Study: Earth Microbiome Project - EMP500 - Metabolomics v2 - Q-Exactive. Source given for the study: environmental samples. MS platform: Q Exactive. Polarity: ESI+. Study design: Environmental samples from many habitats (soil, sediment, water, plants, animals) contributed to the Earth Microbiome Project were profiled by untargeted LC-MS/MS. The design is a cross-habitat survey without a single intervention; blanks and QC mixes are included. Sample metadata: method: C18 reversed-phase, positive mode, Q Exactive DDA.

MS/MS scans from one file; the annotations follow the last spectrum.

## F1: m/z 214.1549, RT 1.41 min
strong (>30%): 60.0560 182.1281 [C9H16N3O+ (loss of CH4O)] 214.1547 [C10H20N3O2+ (precursor)]
medium (5-30%): 56.0499 [C3H6N+] 84.9598 85.0513 95.0854 [C7H11+] 97.0651 [C6H9O+] 114.0911 [C6H12NO+] 154.1224 [C9H16NO+ (loss of CH4N2O)] 158.9269 172.1330 [C9H18NO2+ (loss of CH2N2)] 176.9384 178.1333 [C10H16N3+ (loss of 2 H2O)] 194.9481 196.1440 [C10H18N3O+ (loss of H2O)] 211.8098
weak (<5%): 52.0480
## F2: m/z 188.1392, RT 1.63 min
strong (>30%): 128.1068 [C7H14NO+ (loss of CH4N2O)] 170.1286 [C8H16N3O+ (loss of H2O)]
medium (5-30%): 60.0561 74.0238 [C2H4NO2+] 100.1119 [C6H14N+ (loss of C2H4N2O2)] 142.1227 188.1398 [C8H18N3O2+ (precursor)]
weak (<5%): 55.0547 72.0446 [C3H6NO+] 83.0857 142.1335 170.1532
## F3: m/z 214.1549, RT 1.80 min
strong (>30%): 60.0561 74.0603 [C3H8NO+] 182.1284 [C9H16N3O+ (loss of CH4O)] 214.1548 [C10H20N3O2+ (precursor)]
medium (5-30%): 56.0499 [C3H6N+] 62.0604 69.0701 [C5H9+] 81.0699 [C6H9+] 84.9597 93.0699 [C7H9+] 95.0854 [C7H11+] 97.0648 [C6H9O+] 102.0912 [C5H12NO+] 109.1012 [C8H13+] 113.0593 [C6H9O2+] 114.0914 [C6H12NO+] 154.1228 [C9H16NO+ (loss of CH4N2O)] 155.1066 [C9H15O2+ (loss of CH5N3)] 172.1333 [C9H18NO2+ (loss of CH2N2)] 176.9384
weak (<5%): 66.9825 164.1180 [C9H14N3+ (loss of CH6O2)]
## F4: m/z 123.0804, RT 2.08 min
strong (>30%): 67.0545 [C5H7+ (loss of C3H4O)] 72.9374 81.0701 [C6H9+ (loss of C2H2O)] 95.0491 [C6H7O+ (loss of C2H4)] 95.0855 [C7H11+ (loss of CO)] 123.0804 [C8H11O+ (precursor)]
medium (5-30%): 79.0180 [C5H3O+ (loss of C3H8)] 79.0543 [C6H7+ (loss of C2H4O)] 90.9476 93.0698 [C7H9+ (loss of CH2O)] 100.0243 105.0336 105.0699 [C8H9+ (loss of H2O)]
weak (<5%): 55.0547 [C4H7+ (loss of C4H4O)] 55.9349 65.0389 [C5H5+ (loss of C3H6O)] 69.0337 [C4H5O+ (loss of C4H6)] 88.0232 99.9481 108.9583 113.9637 118.0351
## F5: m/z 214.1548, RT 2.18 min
strong (>30%): 60.0561
medium (5-30%): 83.0857 [C6H11+] 109.1011 [C8H13+] 111.0805 [C7H11O+] 154.1223 [C9H16NO+ (loss of CH4N2O)] 155.1064 [C9H15O2+ (loss of CH5N3)] 214.1554 [C10H20N3O2+ (precursor)]
weak (<5%): 86.0710 93.0698 167.0704 168.0737 172.1330 [C9H18NO2+ (loss of CH2N2)] 196.1440 [C10H18N3O+ (loss of H2O)]
## F6: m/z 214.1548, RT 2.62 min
strong (>30%): 196.1444 [C10H18N3O+ (loss of H2O)] 214.1550 [C10H20N3O2+ (precursor)]
medium (5-30%): 60.0560 84.0557 [C3H6N3+] 98.0712 [C4H8N3+] 125.0053 154.1225 [C9H16NO+ (loss of CH4N2O)] 155.0158 182.0268
weak (<5%): 67.0545 [C5H7+] 71.0858 [C5H11+] 95.0491 [C6H7O+] 95.0855 [C7H11+] 99.0553 [C4H7N2O+] 100.0507 [C3H6N3O+] 109.1011 [C8H13+] 114.0662 [C4H8N3O+] 155.1065 [C9H15O2+ (loss of CH5N3)] 156.0240 157.0319 170.1287 [C8H16N3O+ (loss of C2H4O)] 172.1334 [C9H18NO2+ (loss of CH2N2)]
## F7: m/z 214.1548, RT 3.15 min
strong (>30%): 116.1069 [C6H14NO+ (loss of C4H6N2O)] 144.1381 [C8H18NO+ (loss of C2H2N2O)] 168.1130 [C8H14N3O+ (loss of C2H6O)] 214.1548 [C10H20N3O2+ (precursor)]
medium (5-30%): 57.0339 [C3H5O+] 60.0560 81.0700 [C6H9+] 85.0648 [C5H9O+] 98.0348 [C3H4N3O+] 98.0963 [C6H12N+] 99.0803 [C6H11O+] 186.1598 [C9H20N3O+ (loss of CO)]
weak (<5%): 71.0857 112.0504 140.1181 186.1240
## F8: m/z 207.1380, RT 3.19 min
strong (>30%): 207.1378 [C13H19O2+ (precursor)]
medium (5-30%): 107.0855 [C8H11+] 121.0647 [C8H9O+ (loss of C5H10O)] 149.0960 [C10H13O+ (loss of C3H6O)] 165.1272 [C11H17O+ (loss of C2H2O)] 181.0428 189.1272 [C13H17O+ (loss of H2O)]
weak (<5%): 71.0494 [C4H7O+] 93.0699 [C7H9+] 105.0697 [C8H9+] 109.0647 [C7H9O+ (loss of C6H10O)] 119.0855 [C9H11+ (loss of C4H8O2)] 121.1010 [C9H13+ (loss of C4H6O2)] 123.0802 [C8H11O+ (loss of C5H8O)] 131.0728 135.0801 [C9H11O+ (loss of C4H8O)] 137.0959 [C9H13O+ (loss of C4H6O)] 147.1166 [C11H15+ (loss of C2H4O2)] 163.0322 166.0358 189.0480 189.0910

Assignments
F1 (214.1549): Composition C10H20N3O2+; not identified further.
F2 (188.1392): Ion C8H18N3O2+, likely [M+H]+ of C8H17N3O2; structure open.
Chance of each structure for C8H17N3O2 [M+H]+: 19% 2-(diaminomethylideneamino)heptanoic acid, CCCCCC(N=C(N)N)C(=O)O; 3% 5-(diaminomethylideneamino)-2-ethylpentanoic acid, CCC(CCCN=C(N)N)C(=O)O; 78% not listed
F3 (214.1549): Composition C10H20N3O2+; not identified further.
Chance of each structure for C10H19N3O2 [M+H]+: 14% 2-(4-acetyl-6-oxoheptyl)guanidine, CC(=O)CC(CCCN=C(N)N)C(C)=O; 86% not listed
F4 (123.0804): Composition C8H11O+; not identified further.
F5 (214.1548): Composition C10H20N3O2+; not identified further.
F6 (214.1548): Composition C10H20N3O2+; not identified further.
F7 (214.1548): Ion C10H20N3O2+, likely [M+H]+ of C10H19N3O2; structure open. Likely class: Carboxylic acids and derivatives.
F8 (207.1380): Composition C13H19O2+; not identified further.
